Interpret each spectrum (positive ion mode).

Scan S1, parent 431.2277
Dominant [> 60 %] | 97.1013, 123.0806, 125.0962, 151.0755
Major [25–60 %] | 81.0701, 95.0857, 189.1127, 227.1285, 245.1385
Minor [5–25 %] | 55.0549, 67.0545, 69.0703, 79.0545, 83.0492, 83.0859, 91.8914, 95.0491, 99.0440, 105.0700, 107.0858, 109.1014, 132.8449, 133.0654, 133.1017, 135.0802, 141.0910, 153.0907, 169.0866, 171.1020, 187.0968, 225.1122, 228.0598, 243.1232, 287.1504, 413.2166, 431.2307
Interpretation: The ion is C21H35O9+. (p = 0.97). Eluted at 3.5 min.
Peak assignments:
431.2307: precursor
413.2166: C21H33O8+ (H2O lost)
245.1385: C12H21O5+ (C9H14O4 lost)
243.1232: C12H19O5+ (C9H16O4 lost)
227.1285: C12H19O4+
225.1122: C12H17O4+
189.1127: C9H17O4+
187.0968: C9H15O4+
171.1020: C9H15O3+
169.0866: C9H13O3+
153.0907: C9H13O2+
151.0755: C9H11O2+
141.0910: C8H13O2+
135.0802: C9H11O+
133.1017: C10H13+
133.0654: C9H9O+
125.0962: C8H13O+
109.1014: C8H13+
107.0858: C8H11+
105.0700: C8H9+
99.0440: C5H7O2+
97.1013: C7H13+
95.0857: C7H11+
95.0491: C6H7O+
83.0859: C6H11+
83.0492: C5H7O+
81.0701: C6H9+
79.0545: C6H7+
69.0703: C5H9+
67.0545: C5H7+
55.0549: C4H7+

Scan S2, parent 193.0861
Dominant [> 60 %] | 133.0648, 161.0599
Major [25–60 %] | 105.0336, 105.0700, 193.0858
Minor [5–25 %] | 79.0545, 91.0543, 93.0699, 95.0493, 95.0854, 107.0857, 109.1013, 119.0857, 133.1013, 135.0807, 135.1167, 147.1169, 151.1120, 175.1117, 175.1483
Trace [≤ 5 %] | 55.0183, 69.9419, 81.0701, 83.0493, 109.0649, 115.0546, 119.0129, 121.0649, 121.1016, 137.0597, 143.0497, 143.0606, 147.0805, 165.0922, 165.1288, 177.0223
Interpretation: The ion is C11H13O3+. (p = 1.00). Eluted at 3.5 min.
Peak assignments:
193.0858: precursor
161.0599: C10H9O2+ (CH4O lost)
147.0805: C10H11O+ (CH2O2 lost)
135.0807: C9H11O+ (C2H2O2 lost)
133.0648: C9H9O+ (C2H4O2 lost)
121.1016: C9H13+ (C2O3 lost)
119.0857: C9H11+ (C2H2O3 lost)
115.0546: C9H7+ (C2H6O3 lost)
109.1013: C8H13+ (C3O3 lost)
109.0649: C7H9O+ (C4H4O2 lost)
107.0857: C8H11+ (C3H2O3 lost)
105.0700: C8H9+ (C3H4O3 lost)
105.0336: C7H5O+ (C4H8O2 lost)
95.0854: C7H11+ (C4H2O3 lost)
95.0493: C6H7O+ (C5H6O2 lost)
93.0699: C7H9+ (C4H4O3 lost)
91.0543: C7H7+ (C4H6O3 lost)
79.0545: C6H7+ (C5H6O3 lost)

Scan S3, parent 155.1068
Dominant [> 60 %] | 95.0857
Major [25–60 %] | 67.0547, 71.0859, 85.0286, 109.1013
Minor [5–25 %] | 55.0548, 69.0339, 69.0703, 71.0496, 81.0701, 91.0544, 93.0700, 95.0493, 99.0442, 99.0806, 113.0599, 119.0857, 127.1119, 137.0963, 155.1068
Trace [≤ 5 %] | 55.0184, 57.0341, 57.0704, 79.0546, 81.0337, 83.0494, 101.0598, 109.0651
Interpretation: The ion is C9H15O2+. (p = 1.00). Eluted at 3.5 min.
Peak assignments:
155.1068: precursor
137.0963: C9H13O+ (H2O lost)
127.1119: C8H15O+ (CO lost)
119.0857: C9H11+ (2 H2O lost)
113.0599: C6H9O2+ (C3H6 lost)
109.1013: C8H13+ (CH2O2 lost)
99.0806: C6H11O+ (C3H4O lost)
99.0442: C5H7O2+ (C4H8 lost)
95.0857: C7H11+ (C2H4O2 lost)
95.0493: C6H7O+ (C3H8O lost)
93.0700: C7H9+ (C2H6O2 lost)
91.0544: C7H7+ (C2H8O2 lost)
85.0286: C4H5O2+ (C5H10 lost)
81.0701: C6H9+ (C3H6O2 lost)
81.0337: C5H5O+ (C4H10O lost)
71.0859: C5H11+ (C4H4O2 lost)
71.0496: C4H7O+ (C5H8O lost)
69.0703: C5H9+ (C4H6O2 lost)
69.0339: C4H5O+ (C5H10O lost)
67.0547: C5H7+ (C4H8O2 lost)
57.0341: C3H5O+ (C6H10O lost)
55.0548: C4H7+ (C5H8O2 lost)

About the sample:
Species: Homo sapiens
Acquired on: Q Exactive
Material: skin swab
Title: Pharm vs Control Skin study
Keywords: Skin, Metabolomics, Drugs
Repository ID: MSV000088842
